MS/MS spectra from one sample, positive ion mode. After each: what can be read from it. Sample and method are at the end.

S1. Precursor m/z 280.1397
'262.1294' '100' = C11H20NO6+ (loss of H2O)
'280.1401' '36' = C11H22NO7+ precursor
'216.1248' '23'
'244.1184' '18' = C11H18NO5+ (loss of 2 H2O)
'263.1316' '11'
'198.1125' '9' = C10H16NO3+ (loss of CH6O4)
'118.0868' '7' = C5H12NO2+
'150.0590' '7'
'130.0874' '6'
'234.1338' '5' = C10H20NO5+ (loss of CH2O2)
'161.0692' '5'
'217.1256' '4'
'136.0758' '4'
'196.0991' '3'
'225.1232' '3'
'148.0622' '3'
'133.0331' '3'
'116.0718' '3'
'132.1024' '3'
'264.0965' '3'
'143.0597' '2'
'147.1112' '2'
'84.0793' '2'
'246.0819' '2'
'104.0537' '2'
'243.1324' '2'
'150.0905' '2'
'127.0400' '2'
'226.1090' '2'
'208.0963' '1'
'264.1298' '1'
'97.0276' '1'
'218.0833' '1'
'86.0957' '1'
'261.1119' '1'
'129.1028' '1'
Result: Likely formula C11H21NO7 ([M+H]+, ion C11H22NO7+). Class: Carboxylic acids and derivatives. Elutes at 0.3 min.
Chance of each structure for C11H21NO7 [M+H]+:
N-(1-Deoxy-1-fructosyl)valine, CC(C)C(NCC1(O)OC(CO)C(O)C1O)C(=O)O (23%)
CC(C)C(NCC(=O)C(O)C(O)C(O)CO)C(=O)O (12%)
N-(1-deoxy-fructopyranos-1-yl)-valine betaine, CC(C)C(NCC1(O)OCC(O)C(O)C1O)C(=O)O (9%)
CC(C)C(NC(C=O)C(O)C(O)C(O)CO)C(=O)O (7%)
not listed (49%)

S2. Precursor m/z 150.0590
'150.0584' '100' = C5H12NO2S+ precursor
'104.0531' '51' = C4H10NS+ (loss of CH2O2)
'133.0318' '49' = C5H9O2S+ (loss of NH3)
'102.0549' '10' = C4H8NO2+ (loss of CH4S)
'105.0543' '3'
'87.0264' '2' = C4H7S+ (loss of CH5NO2)
'134.0362' '2'
'105.0355' '1'
'84.0436' '1'
'85.0291' '1'
'85.0450' '1'
'135.0282' '1'
'132.8661' '1'
'131.9796' '1'
Result: C5H11NO2S, seen as [M+H]+; assigned to Methionine, CSCCC(N)C(=O)O. Class: Carboxylic acids and derivatives. Elutes at 0.4 min.
Chance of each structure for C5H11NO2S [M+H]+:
Methionine, CSCCC(N)C(=O)O (91%)
not listed (9%)

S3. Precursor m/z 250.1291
'232.1175' '100' = C10H18NO5+ (loss of H2O)
'250.1298' '41' = C10H20NO6+ precursor
'204.0863' '38' = C8H14NO5+ (loss of C2H6O)
'136.0625' '38'
'186.1116' '34' = C9H16NO3+ (loss of CH2O2 + H2O)
'132.1001' '25'
'138.0544' '24' = C7H8NO2+
'126.0558' '19' = C6H8NO2+
'204.1226' '18' = C9H18NO4+ (loss of CH2O2)
'144.0664' '16'
'214.1079' '15' = C10H16NO4+ (loss of 2 H2O)
'118.0874' '14'
'186.0780' '12'
'168.1022' '11' = C9H14NO2+ (loss of CH6O4)
'187.1164' '9'
'131.0588' '7'
'168.0657' '7' = C8H10NO3+ (loss of C2H10O3)
'215.1119' '6'
'231.1103' '6'
'196.0942' '5'
'97.0291' '5' = C5H5O2+
'203.0482' '4'
'233.1239' '4'
'234.1329' '4'
'85.0288' '4' = C4H5O2+
'164.9798' '4'
'216.1678' '4'
'125.0119' '4'
'212.9869' '4'
'87.0330' '3'
'122.0747' '3'
'204.0104' '3'
'98.0975' '3'
'129.1109' '3'
'132.0641' '3'
'242.1083' '3'
Result: Likely formula C10H19NO6 ([M+H]+, ion C10H20NO6+). Elutes at 0.4 min.
Chance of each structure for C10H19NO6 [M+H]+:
CC(C)C(NCC(=O)C(O)C(O)CO)C(=O)O (23%)
O=C(O)C1CCCN1CC(O)C(O)C(O)CO (9%)
Conagenin, CC(O)C(C)C(O)C(=O)NC(C)(CO)C(=O)O (4%)
not listed (64%)

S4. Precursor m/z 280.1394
'262.1281' '100' = C11H20NO6+ (loss of H2O)
'280.1396' '25' = C11H22NO7+ precursor
'216.1232' '23' = C10H18NO4+ (loss of CH2O2 + H2O)
'244.1158' '14'
'150.0591' '13'
'234.1338' '10' = C10H20NO5+ (loss of CH2O2)
'198.1113' '8' = C10H16NO3+ (loss of CH6O4)
'263.1333' '8'
'161.0676' '7'
'136.0754' '7' = C8H10NO+
'260.1488' '6'
'132.1042' '6'
'264.0883' '5'
'246.0837' '5'
'86.0965' '4' = C5H12N+
'217.1275' '4'
'196.0955' '4'
'127.0412' '4'
'118.0872' '3'
'245.1240' '3'
'130.0919' '3'
'87.0294' '3'
'150.0904' '3'
'130.0765' '3'
'138.0930' '2'
'243.0876' '2'
'263.2473' '2'
'182.0734' '2'
'81.0343' '2'
'162.0664' '2'
'147.1148' '2'
'116.0684' '2'
'102.0582' '2'
'218.0895' '2'
'101.9105' '2'
'149.0645' '2'
Result: Likely formula C11H21NO7 ([M+H]+, ion C11H22NO7+). Elutes at 0.4 min.
Chance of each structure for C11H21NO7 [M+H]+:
N-(1-Deoxy-1-fructosyl)valine, CC(C)C(NCC1(O)OC(CO)C(O)C1O)C(=O)O (23%)
CC(C)C(NCC(=O)C(O)C(O)C(O)CO)C(=O)O (12%)
N-(1-deoxy-fructopyranos-1-yl)-valine betaine, CC(C)C(NCC1(O)OCC(O)C(O)C1O)C(=O)O (9%)
CC(C)C(NC(C=O)C(O)C(O)C(O)CO)C(=O)O (7%)
not listed (49%)

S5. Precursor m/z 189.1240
'143.1183' '100' = C7H15N2O+ (loss of CH2O2)
'189.1226' '93' = C8H17N2O3+ precursor
'86.0955' '81' = C5H12N+
'132.1035' '76'
'118.0887' '20'
'84.9607' '16'
'143.9992' '15'
'166.9871' '13'
'156.1114' '11'
'84.0807' '11' = C5H10N+
'130.0854' '10' = C6H12NO2+ (loss of C2H5NO)
'155.0924' '10'
'85.0816' '9'
'109.0978' '9'
'142.0898' '9'
'144.0437' '8'
'166.0830' '8'
'97.0284' '8' = C5H5O2+ (loss of C3H12N2O)
'154.1115' '8'
'134.0826' '8'
'85.0273' '7'
'120.0765' '7'
'125.9859' '7'
'144.1005' '7'
'162.9920' '7'
'136.0774' '7'
'144.9858' '7'
'170.0803' '7'
'159.9726' '6'
'171.1147' '6'
Result: Likely formula C8H16N2O3 ([M+H]+, ion C8H17N2O3+). Class: Carboxylic acids and derivatives. Elutes at 0.8 min.
Chance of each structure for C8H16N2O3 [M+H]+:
Gly-Leu, CC(C)CC(NC(=O)CN)C(=O)O (35%)
3-methyl-2-(methylcarbamoylamino)pentanoic acid, CCC(C)C(NC(=O)NC)C(=O)O (7%)
2-[(2-aminoacetyl)amino]-3,3-dimethylbutanoic acid, CC(C)(C)C(NC(=O)CN)C(=O)O (5%)
not listed (53%)

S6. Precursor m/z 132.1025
'132.1018' '100' = C6H14NO2+ precursor
'86.0960' '89' = C5H12N+ (loss of CH2O2)
'103.0533' '29'
'84.9634' '9'
'87.0993' '5'
'76.0228' '5'
'88.9662' '4'
'102.0898' '4'
'117.0582' '4'
'84.0793' '3'
Result: Composition C6H14NO2+; not identified further. Class: Carboxylic acids and derivatives. Possibly formed in the source. Elutes at 0.9 min.

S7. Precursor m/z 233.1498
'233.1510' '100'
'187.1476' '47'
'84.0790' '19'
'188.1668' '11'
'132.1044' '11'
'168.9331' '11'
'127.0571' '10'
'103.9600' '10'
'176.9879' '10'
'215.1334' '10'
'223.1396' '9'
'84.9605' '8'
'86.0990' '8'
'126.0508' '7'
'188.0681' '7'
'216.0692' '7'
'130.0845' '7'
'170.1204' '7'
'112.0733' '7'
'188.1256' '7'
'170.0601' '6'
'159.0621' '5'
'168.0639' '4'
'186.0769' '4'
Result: Unknown. Elutes at 1.0 min.

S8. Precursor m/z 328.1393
'310.1281' '100' = C15H20NO6+ (loss of H2O)
'328.1410' '19' = C15H22NO7+ precursor
'120.0811' '17' = C8H10N+
'166.0854' '17' = C9H12NO2+
'292.1173' '16' = C15H18NO5+ (loss of 2 H2O)
'264.1238' '12' = C14H18NO4+ (loss of CH2O2 + H2O)
'311.1303' '12'
'132.0799' '8' = C9H10N+
'167.0850' '7' = C13H11+
'161.0689' '6'
'239.2341' '5'
'293.1220' '5'
'125.0698' '4'
'292.0879' '4'
'130.0678' '4'
'137.0477' '3'
'162.0948' '3'
'212.9924' '3'
'223.1619' '3'
'312.1535' '3'
'169.0650' '3'
'133.0835' '2'
'268.0835' '2'
'160.0719' '2'
'182.0764' '2'
'283.1371' '2'
'131.0498' '2'
'218.1544' '2'
'129.0740' '2'
'245.0848' '2'
'127.0420' '2'
'239.0959' '2'
'266.1222' '2'
'203.0908' '2'
'189.0901' '2'
'212.1063' '2'
Result: Likely formula C15H21NO7 ([M+H]+, ion C15H22NO7+). Elutes at 1.0 min.

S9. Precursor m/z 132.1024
'86.0962' '100' = C5H12N+ (loss of CH2O2)
'103.0539' '73'
'132.1027' '53' = C6H14NO2+ precursor
'104.0610' '14'
'105.0401' '8'
'84.0512' '8'
'113.9638' '7'
'88.9657' '6'
Result: Composition C6H14NO2+; not identified further. Class: Carboxylic acids and derivatives. Possibly formed in the source. Elutes at 1.0 min.

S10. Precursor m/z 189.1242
'143.1183' '100' = C7H15N2O+ (loss of CH2O2)
'189.1241' '90' = C8H17N2O3+ precursor
'132.1025' '65' = C6H14NO2+ (loss of C2H3NO)
'86.0969' '22' = C5H12N+
'171.1147' '8'
'118.0861' '7' = C5H12NO2+ (loss of C3H5NO)
'133.1044' '6'
'144.1231' '5'
'125.9861' '4'
'75.0546' '3'
'159.9660' '3'
'143.9985' '2'
'130.0897' '2'
'161.1115' '2'
'126.0538' '2'
'128.0734' '2'
'179.1008' '2'
'97.9662' '2'
'113.9589' '2'
'173.0347' '2'
'158.0942' '2'
'161.0124' '2'
'115.0094' '2'
'148.1014' '2'
'143.0812' '2'
'173.0774' '2'
'100.0170' '2'
'172.1007' '2'
'99.1059' '1'
'104.0511' '1'
'155.0961' '1'
'166.9815' '1'
'100.0727' '1'
'145.1078' '1'
'172.0812' '1'
'141.9598' '1'
Result: Likely formula C8H16N2O3 ([M+H]+, ion C8H17N2O3+). Elutes at 1.1 min.
Chance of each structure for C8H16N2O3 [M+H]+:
Gly-Ile, CCC(C)C(NC(=O)CN)C(=O)O (17%)
not listed (83%)

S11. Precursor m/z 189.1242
'189.1234' '100' = C8H17N2O3+ precursor
'143.1185' '70' = C7H15N2O+ (loss of CH2O2)
'132.1017' '55' = C6H14NO2+ (loss of C2H3NO)
'86.0957' '40' = C5H12N+
'144.1225' '7'
'171.1101' '6'
'133.1043' '3'
'178.1222' '3'
'84.0436' '2'
'182.1105' '2'
'160.9722' '2'
'97.9692' '2'
'130.0830' '2'
'174.9646' '2'
'84.9652' '2'
'162.0067' '2'
'75.0566' '2'
'174.0531' '2'
'104.0550' '2'
'113.0604' '2'
'128.0698' '2'
'145.0671' '1'
'144.0466' '1'
'106.0631' '1'
'142.0872' '1'
'143.9946' '1'
'159.9707' '1'
'120.0756' '1'
'143.0177' '1'
'162.0865' '1'
'87.0916' '1'
'118.0870' '1'
Result: Composition C8H17N2O3+; not identified further. Class: Carboxylic acids and derivatives. Elutes at 1.1 min.

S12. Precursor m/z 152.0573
'152.0564' '100' = C5H6N5O+ precursor
'135.0303' '14' = C5H3N4O+ (loss of NH3)
'110.0383' '7'
'136.0385' '6' = C5H4N4O+•
'128.9847' '4'
Result: Composition C5H6N5O+; not identified further. Elutes at 1.1 min.

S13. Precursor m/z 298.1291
'280.1165' '100' = C14H18NO5+ (loss of H2O)
'298.1305' '43' = C14H20NO6+ precursor
'262.1099' '33'
'234.1142' '21'
'281.1194' '14'
'216.0980' '11'
'257.2454' '10'
'130.0679' '8'
'252.1234' '8' = C13H18NO4+ (loss of CH2O2)
'217.1094' '8'
'136.0745' '7'
'280.0526' '7'
'174.0911' '7' = C11H12NO+
'91.0543' '7' = C7H7+
'270.1377' '6'
'131.0690' '6'
'120.0800' '6' = C8H10N+
'131.0495' '6' = C9H7O+
'288.1516' '6'
'162.0949' '6'
'166.0884' '6'
'182.0845' '5'
'194.0997' '5'
'262.0497' '5'
'282.1173' '5'
'198.0887' '5'
'268.1419' '5'
'296.1599' '5'
'221.0844' '5'
'121.0646' '4' = C8H9O+
'146.0974' '4'
'248.1109' '4'
'275.2518' '4'
'124.0679' '4'
'188.1057' '4'
'232.0968' '4'
Result: Composition C14H20NO6+; not identified further. Elutes at 1.2 min.

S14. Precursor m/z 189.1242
'189.1238' '100' = C8H17N2O3+ precursor
'143.1180' '86' = C7H15N2O+ (loss of CH2O2)
'132.1028' '49'
'86.0967' '29' = C5H12N+
'171.1138' '9'
'144.1073' '3'
'172.1201' '3'
'118.0822' '3'
'133.1054' '2'
'130.0857' '1'
'142.0881' '1'
'149.0312' '1'
Result: Composition C8H17N2O3+; not identified further. Class: Carboxylic acids and derivatives. Elutes at 1.4 min.

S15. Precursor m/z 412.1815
'204.0869' '100' = C8H14NO5+
'250.1307' '77'
'186.0766' '31' = C8H12NO4+
'126.0552' '25' = C6H8NO2+
'144.0662' '25' = C6H10NO3+
'138.0553' '15' = C7H8NO2+
'205.0934' '12'
'163.0621' '10' = C9H9NO2+•
'168.0661' '8' = C8H10NO3+
'251.1336' '6'
'84.0452' '6' = C4H6NO+
'110.0702' '5'
'262.1325' '4'
'96.0471' '4'
'366.1423' '4'
'97.0264' '4'
'215.1118' '4'
'410.1970' '3'
'367.1827' '3'
'98.0611' '3'
'132.1075' '3'
'331.1453' '3'
'127.0594' '3'
'217.1210' '3'
'276.0496' '3'
'84.0815' '2'
'393.1738' '2'
'228.0637' '2'
'127.0425' '2'
'302.1191' '2'
'396.6539' '2'
'332.1883' '2'
'224.0745' '2'
'288.1230' '2'
'193.0636' '2'
'201.0853' '2'
Result: Likely formula C16H29NO11 ([M+H]+, ion C16H30NO11+). Class: Organooxygen compounds. Elutes at 1.5 min.
Chance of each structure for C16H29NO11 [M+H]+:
CCOC1OC(CO)C(O)C(OC2OC(CO)C(O)C(O)C2O)C1NC(C)=O (in silico) (16%)
CCOC1OC(CO)C(O)C(OC2OC(CO)C(O)C(O)C2NC(C)=O)C1O (3%)
not listed (81%)

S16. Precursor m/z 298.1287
'280.1182' '100' = C14H18NO5+ (loss of H2O)
'262.1076' '38' = C14H16NO4+ (loss of 2 H2O)
'234.1127' '37' = C13H16NO3+ (loss of CH2O2 + H2O)
'298.1276' '26'
'281.1207' '18'
'131.0579' '11'
'120.0810' '10' = C8H10N+
'235.1167' '7'
'216.1042' '6'
'263.1084' '6'
'156.0840' '6'
'130.0665' '5'
'198.0920' '5' = C13H12NO+
'144.0807' '5' = C10H10N+
'174.0926' '4'
'132.0802' '3'
'252.1181' '3'
'121.0827' '3'
'86.0945' '3'
'166.0844' '3'
'152.0557' '3'
'129.1039' '2'
'223.1574' '2'
'244.0979' '2'
'133.0605' '2'
'162.0922' '2'
'178.0857' '2'
'129.0673' '2'
'149.0617' '2'
'91.0556' '2'
'194.0824' '2'
'242.1480' '2'
'282.1156' '2'
'133.0843' '2'
'296.1240' '2'
'187.1087' '1'
Result: Likely formula C14H19NO6 ([M+H]+, ion C14H20NO6+). Elutes at 1.6 min.
Chance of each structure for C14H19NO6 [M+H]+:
O=C(O)C(Cc1ccccc1)NCC1(O)OCC(O)C1O (24%)
O=C(O)C(Cc1ccccc1)NCC(=O)C(O)C(O)CO (19%)
not listed (57%)

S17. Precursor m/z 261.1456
'261.1445' '100' = C11H21N2O5+ precursor
'132.1024' '54' = C6H14NO2+
'86.0965' '45' = C5H12N+
'198.1153' '15'
'244.1165' '13'
'84.0444' '13' = C4H6NO+
'120.0805' '9'
'130.0529' '9' = C8H6N2+•
'102.0543' '8' = C4H8NO2+
'129.1020' '6'
'130.0873' '6'
'133.1051' '6'
'245.1181' '5'
'152.1067' '4' = C9H14NO+
'143.1184' '4'
'129.0686' '4'
'101.0707' '4'
'215.1404' '4'
'189.1239' '4'
'136.0762' '4'
'170.1179' '4' = C9H16NO2+ (loss of C2H5NO3)
'150.0596' '3'
'147.1158' '3'
'104.0562' '3'
'171.1207' '3'
'244.1677' '3'
'201.1021' '3'
'219.0885' '3'
'168.0681' '3'
'110.0716' '2'
'128.0718' '2'
'142.0480' '2'
'214.1565' '2'
'113.0225' '2'
'181.1090' '2'
'116.0714' '2'
Result: Tentative: gamma-Glutamylleucine (C11H20N2O5, [M+H]+), CC(C)CC(NC(=O)CCC(N)C(=O)O)C(=O)O, or a close isomer. Class: Carboxylic acids and derivatives. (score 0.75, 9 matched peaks). Elutes at 1.8 min.

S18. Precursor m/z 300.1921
'229.1553' '100' = C11H21N2O3+ (loss of C3H5NO)
'300.1898' '82' = C14H26N3O4+ precursor
'163.0414' '44'
'86.0973' '35' = C5H12N+
'136.0628' '33' = C7H8N2O+•
'169.0989' '22'
'141.0997' '20'
'129.1028' '16' = C6H13N2O+
'145.0347' '13'
'110.0727' '11'
'142.0866' '11' = C7H12NO2+
'230.1611' '11'
'137.0472' '10'
'147.1167' '9' = C11H15+
'298.1742' '9'
'116.0692' '9'
'215.1455' '7'
'187.0874' '7'
'164.0472' '7'
'132.1022' '6' = C6H14NO2+
'84.0810' '6' = C5H10N+
'85.0271' '6'
'198.1376' '6'
'175.1221' '6' = C11H15N2+
'126.0528' '5'
'156.0767' '5' = C6H10N3O2+
'120.0821' '5'
'153.0636' '5'
'114.0510' '5'
'113.0732' '5'
'183.1118' '5' = C9H15N2O2+
'86.0596' '5' = C4H8NO+
'137.0816' '4' = C5H13O4+
'209.0640' '4'
'244.1668' '4'
'276.1609' '4'
Result: Likely formula C14H25N3O4 ([M+H]+, ion C14H26N3O4+). Elutes at 1.9 min.
Chance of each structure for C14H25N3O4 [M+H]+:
Ala-Pro-Ile, CCC(C)C(NC(=O)C1CCCN1C(=O)C(C)N)C(=O)O (10%)
Ala-Pro-Leu, CC(C)CC(NC(=O)C1CCCN1C(=O)C(C)N)C(=O)O (5%)
not listed (85%)

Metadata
Organism: Mus musculus
Acquired on: maXis
Preparation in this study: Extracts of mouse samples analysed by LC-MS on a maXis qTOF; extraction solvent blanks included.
Model: STAM
Genotype: Cd8a knockout
Project: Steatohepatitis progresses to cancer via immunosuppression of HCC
